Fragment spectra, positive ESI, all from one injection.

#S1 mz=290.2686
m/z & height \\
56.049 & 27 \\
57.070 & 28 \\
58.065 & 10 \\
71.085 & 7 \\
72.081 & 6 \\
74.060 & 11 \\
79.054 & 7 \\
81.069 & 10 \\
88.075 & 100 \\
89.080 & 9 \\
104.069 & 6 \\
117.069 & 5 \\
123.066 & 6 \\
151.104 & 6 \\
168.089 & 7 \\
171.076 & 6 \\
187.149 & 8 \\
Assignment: Composition C16H36NO3+; not identified further. Class: Organonitrogen compounds. Confidence 0.97. RT 14.4 min.
Ranked candidates for C16H36NO3 [M]+: dodecyl-hydroxy-bis(2-hydroxyethyl)azanium, CCCCCCCCCCCC[N+](O)(CCO)CCO 30%; other 70%
Annotated peaks: 88.075 C4H10NO+; 81.069 C6H9+; 79.054 C6H7+; 74.060 C3H8NO+; 72.081 C4H10N+; 71.085 C5H11+; 58.065 C3H8N+; 57.070 C4H9+; 56.049 C3H6N+

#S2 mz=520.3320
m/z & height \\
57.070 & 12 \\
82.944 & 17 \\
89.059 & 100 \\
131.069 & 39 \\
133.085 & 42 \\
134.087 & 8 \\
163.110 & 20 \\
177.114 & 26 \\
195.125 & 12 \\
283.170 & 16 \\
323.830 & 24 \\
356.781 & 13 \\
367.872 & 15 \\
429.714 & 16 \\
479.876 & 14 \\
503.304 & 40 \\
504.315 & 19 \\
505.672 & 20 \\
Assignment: Composition C22H50NO12+; not identified further. Confidence 0.94. RT 15.0 min.
Annotated peaks: 503.304 C22H47O12+; 195.125 C11H17NO2+•; 177.114 C11H15NO+•; 133.085 C6H13O3+; 89.059 C4H9O2+; 57.070 C4H9+

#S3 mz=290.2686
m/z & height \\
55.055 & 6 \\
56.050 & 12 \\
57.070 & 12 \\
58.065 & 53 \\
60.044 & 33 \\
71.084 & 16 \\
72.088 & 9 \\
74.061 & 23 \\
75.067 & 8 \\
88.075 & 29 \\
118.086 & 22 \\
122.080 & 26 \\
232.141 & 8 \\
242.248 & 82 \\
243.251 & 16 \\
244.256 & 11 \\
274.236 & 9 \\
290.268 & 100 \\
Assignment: Composition C16H36NO3+; not identified further. Confidence 0.99. RT 14.2 min.
Ranked candidates for C16H32O3 [M+NH4]+: hydroxyhexadecanoate, CCCCCCCCCCCCCCC(O)C(=O)O 6%; 16-hydroxypalmitic acid, O=C(O)CCCCCCCCCCCCCCCO 4%; other 90%
Annotated peaks: 290.268 C16H36NO3+ (precursor); 274.236 C15H32NO3+; 242.248 C15H32NO+; 122.080 C4H12NO3+; 118.086 C5H12NO2+; 88.075 C4H10NO+; 74.061 C3H8NO+; 60.044 C2H6NO+; 58.065 C3H8N+; 57.070 C4H9+; 56.050 C3H6N+; 55.055 C4H7+

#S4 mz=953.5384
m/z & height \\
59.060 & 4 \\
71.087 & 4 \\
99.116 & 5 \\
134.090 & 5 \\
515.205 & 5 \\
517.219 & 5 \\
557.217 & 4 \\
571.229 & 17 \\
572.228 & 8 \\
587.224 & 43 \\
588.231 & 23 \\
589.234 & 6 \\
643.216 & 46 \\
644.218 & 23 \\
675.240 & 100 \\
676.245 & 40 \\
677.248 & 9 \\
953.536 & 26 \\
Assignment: No annotation. RT 14.1 min.

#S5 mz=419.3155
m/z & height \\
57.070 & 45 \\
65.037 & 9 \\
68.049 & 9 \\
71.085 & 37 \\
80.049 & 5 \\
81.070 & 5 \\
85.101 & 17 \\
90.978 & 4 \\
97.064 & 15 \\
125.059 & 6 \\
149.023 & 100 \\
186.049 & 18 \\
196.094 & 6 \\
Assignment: Level 3: C26H42O4 | [M+H]+ | Diisononyl phthalate or isomer | CC(C)CCCCCCOC(=O)c1ccccc1C(=O)OCCCCCCC(C)C Alternative with the same formula: Maxacalcitol (C=C1C(=CC=C2CCCC3(C)C2CCC3C(C)OCCC(C)(C)O)CC(O)CC1O). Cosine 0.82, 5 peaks. RT 13.9 min.
Annotated peaks: 149.023 C8H5O3+; 85.101 C6H13+; 71.085 C5H11+; 57.070 C4H9+

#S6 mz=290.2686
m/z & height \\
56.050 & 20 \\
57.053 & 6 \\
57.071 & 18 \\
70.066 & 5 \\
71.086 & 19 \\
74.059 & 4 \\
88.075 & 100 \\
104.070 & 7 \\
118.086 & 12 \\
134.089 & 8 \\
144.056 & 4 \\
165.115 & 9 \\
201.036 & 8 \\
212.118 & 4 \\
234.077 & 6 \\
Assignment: Composition C16H36NO3+; not identified further. Class: Organonitrogen compounds. Confidence 0.97. RT 14.3 min.
Ranked candidates for C16H36NO3 [M]+: dodecyl-hydroxy-bis(2-hydroxyethyl)azanium, CCCCCCCCCCCC[N+](O)(CCO)CCO 30%; other 70%
Annotated peaks: 118.086 C5H12NO2+; 104.070 C4H10NO2+; 88.075 C4H10NO+; 74.059 C3H8NO+; 71.086 C5H11+; 57.071 C4H9+; 56.050 C3H6N+

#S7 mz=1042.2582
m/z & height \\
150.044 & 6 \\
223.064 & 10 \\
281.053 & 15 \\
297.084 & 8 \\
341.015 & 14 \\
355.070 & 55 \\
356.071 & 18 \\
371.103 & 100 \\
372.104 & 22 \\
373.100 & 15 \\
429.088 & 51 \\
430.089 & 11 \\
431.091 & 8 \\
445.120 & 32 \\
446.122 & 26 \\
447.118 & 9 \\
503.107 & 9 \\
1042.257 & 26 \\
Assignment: Not annotated. RT 14.0 min.

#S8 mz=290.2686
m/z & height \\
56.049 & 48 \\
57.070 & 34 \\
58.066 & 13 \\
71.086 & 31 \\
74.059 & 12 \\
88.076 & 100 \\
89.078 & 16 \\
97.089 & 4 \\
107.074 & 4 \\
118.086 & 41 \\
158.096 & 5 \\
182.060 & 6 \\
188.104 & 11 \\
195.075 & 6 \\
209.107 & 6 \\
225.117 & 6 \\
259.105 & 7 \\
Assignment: Composition C16H36NO3+; not identified further. Confidence 0.97. RT 14.2 min.
Ranked candidates for C16H36NO3 [M]+: dodecyl-hydroxy-bis(2-hydroxyethyl)azanium, CCCCCCCCCCCC[N+](O)(CCO)CCO 30%; other 70%
Annotated peaks: 118.086 C5H12NO2+; 88.076 C4H10NO+; 74.059 C3H8NO+; 71.086 C5H11+; 57.070 C4H9+; 56.049 C3H6N+

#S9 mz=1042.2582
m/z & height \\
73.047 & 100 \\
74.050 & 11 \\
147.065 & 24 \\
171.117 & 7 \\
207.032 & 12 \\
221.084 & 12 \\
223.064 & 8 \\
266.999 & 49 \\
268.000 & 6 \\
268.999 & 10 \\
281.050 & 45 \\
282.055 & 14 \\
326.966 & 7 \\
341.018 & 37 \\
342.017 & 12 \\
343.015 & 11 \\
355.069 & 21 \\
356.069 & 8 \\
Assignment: Not annotated. RT 14.1 min.

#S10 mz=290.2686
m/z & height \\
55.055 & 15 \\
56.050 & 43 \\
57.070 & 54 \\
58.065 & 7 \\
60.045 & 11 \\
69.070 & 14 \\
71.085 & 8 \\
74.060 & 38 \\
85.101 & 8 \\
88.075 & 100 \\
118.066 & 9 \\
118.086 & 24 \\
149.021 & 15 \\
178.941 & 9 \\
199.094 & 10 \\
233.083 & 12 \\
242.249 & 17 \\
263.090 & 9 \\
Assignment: Composition C16H36NO3+; not identified further. Confidence 0.97. RT 14.3 min.
Ranked candidates for C16H36NO3 [M]+: dodecyl-hydroxy-bis(2-hydroxyethyl)azanium, CCCCCCCCCCCC[N+](O)(CCO)CCO 30%; other 70%
Annotated peaks: 118.086 C5H12NO2+; 88.075 C4H10NO+; 85.101 C6H13+; 74.060 C3H8NO+; 71.085 C5H11+; 69.070 C5H9+; 60.045 C2H6NO+; 58.065 C3H8N+; 57.070 C4H9+; 56.050 C3H6N+; 55.055 C4H7+

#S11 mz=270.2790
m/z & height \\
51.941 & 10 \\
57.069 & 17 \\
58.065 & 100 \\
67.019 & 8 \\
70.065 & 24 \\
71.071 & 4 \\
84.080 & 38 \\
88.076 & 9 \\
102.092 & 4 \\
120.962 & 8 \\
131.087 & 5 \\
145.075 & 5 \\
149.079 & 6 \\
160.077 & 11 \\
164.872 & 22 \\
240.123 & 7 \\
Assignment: Composition C17H36NO+; not identified further. Confidence 0.97. RT 14.6 min.
Annotated peaks: 102.092 C5H12NO+; 88.076 C4H10NO+; 84.080 C5H10N+; 70.065 C4H8N+; 58.065 C3H8N+; 57.069 C4H9+

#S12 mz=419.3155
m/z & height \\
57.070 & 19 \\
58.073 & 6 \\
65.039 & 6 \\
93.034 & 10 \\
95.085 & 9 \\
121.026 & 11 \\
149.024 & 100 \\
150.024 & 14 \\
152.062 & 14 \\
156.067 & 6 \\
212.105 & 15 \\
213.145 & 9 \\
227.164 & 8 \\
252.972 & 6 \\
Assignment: Ion C26H43O4+, likely [M+H]+ of C26H42O4; structure open. Confidence 0.96. RT 13.9 min.
Annotated peaks: 227.164 C13H23O3+; 212.105 C11H16O4+•; 152.062 C12H8+•; 149.024 C8H5O3+; 95.085 C7H11+; 93.034 C6H5O+; 65.039 C5H5+; 57.070 C4H9+

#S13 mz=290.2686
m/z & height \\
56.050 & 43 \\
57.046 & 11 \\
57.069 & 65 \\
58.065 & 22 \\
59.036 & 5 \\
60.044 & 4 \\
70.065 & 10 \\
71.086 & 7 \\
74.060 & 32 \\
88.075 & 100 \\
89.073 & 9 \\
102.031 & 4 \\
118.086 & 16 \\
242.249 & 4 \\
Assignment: Composition C16H36NO3+; not identified further. Class: Organonitrogen compounds. Confidence 0.99. RT 14.1 min.
Ranked candidates for C16H35NO3 [M+H]+: N,N-bis(2-hydroxyethyl)dodecan-1-amine oxide, CCCCCCCCCCCC[N+]([O-])(CCO)CCO 38%; other 62%
Annotated peaks: 118.086 C5H12NO2+; 88.075 C4H10NO+; 74.060 C3H8NO+; 71.086 C5H11+; 70.065 C4H8N+; 60.044 C2H6NO+; 58.065 C3H8N+; 57.069 C4H9+; 56.050 C3H6N+

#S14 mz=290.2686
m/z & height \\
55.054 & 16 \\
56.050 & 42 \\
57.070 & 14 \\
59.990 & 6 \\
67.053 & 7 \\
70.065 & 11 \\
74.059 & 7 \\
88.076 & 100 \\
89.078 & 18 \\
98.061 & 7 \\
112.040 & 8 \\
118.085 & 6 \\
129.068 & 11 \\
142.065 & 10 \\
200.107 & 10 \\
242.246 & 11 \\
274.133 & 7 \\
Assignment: Composition C16H36NO3+; not identified further. Confidence 0.97. RT 14.4 min.
Ranked candidates for C16H36NO3 [M]+: dodecyl-hydroxy-bis(2-hydroxyethyl)azanium, CCCCCCCCCCCC[N+](O)(CCO)CCO 30%; other 70%
Annotated peaks: 242.246 C15H32NO+; 98.061 C5H8NO+; 88.076 C4H10NO+; 74.059 C3H8NO+; 70.065 C4H8N+; 67.053 C5H7+; 57.070 C4H9+; 56.050 C3H6N+; 55.054 C4H7+

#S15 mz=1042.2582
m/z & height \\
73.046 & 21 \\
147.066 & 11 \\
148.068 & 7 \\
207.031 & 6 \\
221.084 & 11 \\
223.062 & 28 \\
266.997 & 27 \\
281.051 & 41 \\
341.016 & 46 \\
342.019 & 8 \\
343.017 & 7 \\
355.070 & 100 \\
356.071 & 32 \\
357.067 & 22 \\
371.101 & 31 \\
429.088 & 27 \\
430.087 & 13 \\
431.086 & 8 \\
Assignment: Unknown. RT 14.0 min.

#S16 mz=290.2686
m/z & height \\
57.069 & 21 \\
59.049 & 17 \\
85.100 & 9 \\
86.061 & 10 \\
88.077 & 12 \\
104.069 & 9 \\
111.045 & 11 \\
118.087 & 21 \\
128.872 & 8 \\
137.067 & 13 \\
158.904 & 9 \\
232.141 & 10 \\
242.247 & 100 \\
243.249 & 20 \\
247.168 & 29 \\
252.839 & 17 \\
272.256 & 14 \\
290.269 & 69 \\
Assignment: Composition C16H36NO3+; not identified further. Confidence 0.97. RT 14.9 min.
Annotated peaks: 290.269 C16H36NO3+ (precursor); 242.247 C15H32NO+; 118.087 C5H12NO2+; 86.061 C4H8NO+; 85.100 C6H13+; 59.049 C3H7O+; 57.069 C4H9+

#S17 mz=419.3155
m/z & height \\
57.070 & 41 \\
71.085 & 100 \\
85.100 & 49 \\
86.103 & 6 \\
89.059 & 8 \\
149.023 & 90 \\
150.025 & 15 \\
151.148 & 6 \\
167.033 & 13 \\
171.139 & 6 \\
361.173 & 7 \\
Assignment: Precursor ion composition C26H43O4+; no structure assigned. RT 13.9 min.
Annotated peaks: 171.139 C10H19O2+; 167.033 C8H7O4+; 151.148 C11H19+; 149.023 C8H5O3+; 85.100 C6H13+; 71.085 C5H11+; 57.070 C4H9+

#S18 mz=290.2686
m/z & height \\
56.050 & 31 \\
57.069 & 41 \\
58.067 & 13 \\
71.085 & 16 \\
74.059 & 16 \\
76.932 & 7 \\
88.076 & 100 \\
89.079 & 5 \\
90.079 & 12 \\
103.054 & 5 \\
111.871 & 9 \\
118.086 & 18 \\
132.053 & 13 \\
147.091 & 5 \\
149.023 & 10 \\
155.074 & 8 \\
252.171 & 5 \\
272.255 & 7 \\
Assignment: Composition C16H36NO3+; not identified further. Class: Organonitrogen compounds. Confidence 0.97. RT 14.5 min.
Ranked candidates for C16H36NO3 [M]+: dodecyl-hydroxy-bis(2-hydroxyethyl)azanium, CCCCCCCCCCCC[N+](O)(CCO)CCO 30%; other 70%
Annotated peaks: 118.086 C5H12NO2+; 88.076 C4H10NO+; 71.085 C5H11+; 57.069 C4H9+; 56.050 C3H6N+

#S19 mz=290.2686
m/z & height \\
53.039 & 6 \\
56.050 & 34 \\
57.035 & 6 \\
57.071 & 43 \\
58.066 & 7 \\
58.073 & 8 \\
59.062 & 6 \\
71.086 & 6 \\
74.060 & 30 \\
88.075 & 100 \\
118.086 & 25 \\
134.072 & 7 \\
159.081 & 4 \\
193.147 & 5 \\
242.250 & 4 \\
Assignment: Composition C16H36NO3+; not identified further. Class: Organonitrogen compounds. Confidence 0.97. RT 14.4 min.
Ranked candidates for C16H36NO3 [M]+: dodecyl-hydroxy-bis(2-hydroxyethyl)azanium, CCCCCCCCCCCC[N+](O)(CCO)CCO 30%; other 70%
Annotated peaks: 118.086 C5H12NO2+; 88.075 C4H10NO+; 74.060 C3H8NO+; 71.086 C5H11+; 58.066 C3H8N+; 56.050 C3H6N+; 53.039 C4H5+

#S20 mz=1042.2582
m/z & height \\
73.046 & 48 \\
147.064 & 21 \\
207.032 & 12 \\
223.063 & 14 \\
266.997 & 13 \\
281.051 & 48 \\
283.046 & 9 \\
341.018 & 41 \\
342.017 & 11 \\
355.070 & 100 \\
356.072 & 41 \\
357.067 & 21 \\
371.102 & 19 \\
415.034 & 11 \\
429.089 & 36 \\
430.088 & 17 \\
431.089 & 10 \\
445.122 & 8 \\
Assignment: No confident match or formula. RT 14.0 min.

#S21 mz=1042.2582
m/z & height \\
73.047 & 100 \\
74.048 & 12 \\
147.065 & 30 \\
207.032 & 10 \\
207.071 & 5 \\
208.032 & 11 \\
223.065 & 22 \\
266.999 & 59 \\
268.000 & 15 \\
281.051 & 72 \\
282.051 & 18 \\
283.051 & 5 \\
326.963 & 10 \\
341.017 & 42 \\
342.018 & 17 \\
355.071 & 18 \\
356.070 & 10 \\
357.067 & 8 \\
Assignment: Not annotated. RT 14.0 min.

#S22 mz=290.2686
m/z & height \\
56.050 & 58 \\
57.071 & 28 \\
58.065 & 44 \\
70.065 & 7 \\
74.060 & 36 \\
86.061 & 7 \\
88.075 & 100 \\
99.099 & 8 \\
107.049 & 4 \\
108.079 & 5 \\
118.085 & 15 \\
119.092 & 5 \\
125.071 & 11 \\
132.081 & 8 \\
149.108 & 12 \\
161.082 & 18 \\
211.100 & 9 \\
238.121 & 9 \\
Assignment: Composition C16H36NO3+; not identified further. Confidence 1.00. RT 14.4 min.
Annotated peaks: 118.085 C5H12NO2+; 88.075 C4H10NO+; 74.060 C3H8NO+; 70.065 C4H8N+; 58.065 C3H8N+; 56.050 C3H6N+

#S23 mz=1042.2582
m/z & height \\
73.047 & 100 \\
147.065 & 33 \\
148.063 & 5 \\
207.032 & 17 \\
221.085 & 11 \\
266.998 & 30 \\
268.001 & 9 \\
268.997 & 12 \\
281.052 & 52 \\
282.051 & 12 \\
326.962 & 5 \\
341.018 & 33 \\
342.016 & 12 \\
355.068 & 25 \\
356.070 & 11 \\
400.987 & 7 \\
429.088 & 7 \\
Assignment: No annotation. RT 14.1 min.

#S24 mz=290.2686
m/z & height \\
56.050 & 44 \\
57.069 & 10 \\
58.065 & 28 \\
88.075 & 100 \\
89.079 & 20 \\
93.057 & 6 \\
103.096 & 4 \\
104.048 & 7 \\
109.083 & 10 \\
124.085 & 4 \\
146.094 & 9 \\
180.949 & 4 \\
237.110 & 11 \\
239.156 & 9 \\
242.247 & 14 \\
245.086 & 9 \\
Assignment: Composition C16H36NO3+; not identified further. Class: Organonitrogen compounds. Confidence 0.97. RT 14.5 min.
Ranked candidates for C16H36NO3 [M]+: dodecyl-hydroxy-bis(2-hydroxyethyl)azanium, CCCCCCCCCCCC[N+](O)(CCO)CCO 30%; other 70%
Annotated peaks: 242.247 C15H32NO+; 88.075 C4H10NO+; 58.065 C3H8N+; 57.069 C4H9+; 56.050 C3H6N+

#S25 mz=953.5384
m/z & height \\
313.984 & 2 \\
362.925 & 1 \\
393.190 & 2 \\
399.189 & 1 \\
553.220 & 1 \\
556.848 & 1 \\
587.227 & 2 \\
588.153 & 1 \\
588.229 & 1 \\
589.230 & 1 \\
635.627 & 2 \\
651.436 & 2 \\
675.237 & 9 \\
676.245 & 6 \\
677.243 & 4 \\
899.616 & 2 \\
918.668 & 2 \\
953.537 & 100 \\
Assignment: No annotation. RT 14.1 min.

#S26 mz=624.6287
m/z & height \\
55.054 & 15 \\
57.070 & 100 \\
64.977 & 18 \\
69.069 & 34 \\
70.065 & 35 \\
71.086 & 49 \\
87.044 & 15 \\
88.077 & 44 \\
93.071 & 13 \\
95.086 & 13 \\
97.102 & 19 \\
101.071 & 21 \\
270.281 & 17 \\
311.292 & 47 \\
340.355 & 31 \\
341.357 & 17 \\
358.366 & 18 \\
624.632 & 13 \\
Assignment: Composition C40H82NO3+; not identified further. Confidence 0.99. RT 14.4 min.
Ranked candidates for C40H81NO3 [M+H]+: 2-[2-hydroxyethyl(octadecyl)amino]ethyl octadecanoate, CCCCCCCCCCCCCCCCCCN(CCO)CCOC(=O)CCCCCCCCCCCCCCCCC 48%; other 52%
Annotated peaks: 624.632 C40H82NO3+ (precursor); 358.366 C22H48NO2+; 340.355 C22H46NO+; 311.292 C20H39O2+; 95.086 C7H11+; 87.044 C4H7O2+; 71.086 C5H11+; 70.065 C4H8N+; 69.069 C5H9+; 57.070 C4H9+; 55.054 C4H7+

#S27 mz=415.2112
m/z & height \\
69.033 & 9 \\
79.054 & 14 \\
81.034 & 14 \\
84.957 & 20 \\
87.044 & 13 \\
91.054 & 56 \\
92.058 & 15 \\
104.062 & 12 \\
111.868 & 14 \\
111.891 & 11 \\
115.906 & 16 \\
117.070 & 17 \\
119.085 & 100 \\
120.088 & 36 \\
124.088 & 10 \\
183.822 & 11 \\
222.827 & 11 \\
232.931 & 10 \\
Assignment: Composition C24H31O6+; not identified further. Confidence 0.98. RT 15.3 min.
Ranked candidates: Schizandrin, COc1cc2c(c(OC)c1OC)-c1c(cc(OC)c(OC)c1OC)CC(C)(O)C(C)C2 as [M+H-H2O]+ 9%; CCc1ccc(C2OC3COC(c4ccc(CC)cc4)OC3C(C(O)CO)O2)cc1 as [M+H]+ 5%; other 86%
Annotated peaks: 119.085 C9H11+; 117.070 C9H9+; 104.062 C8H8+•; 91.054 C7H7+; 87.044 C4H7O2+; 81.034 C5H5O+; 79.054 C6H7+; 69.033 C4H5O+

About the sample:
Sample origin: Tunicata
Mass spectrometer: 6545 Q-TOF LC/MS
Preparation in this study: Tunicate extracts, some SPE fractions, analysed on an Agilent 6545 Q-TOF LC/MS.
Material: tunicate
Method: Agilent 6545 Q-TOF LC/MS
Study: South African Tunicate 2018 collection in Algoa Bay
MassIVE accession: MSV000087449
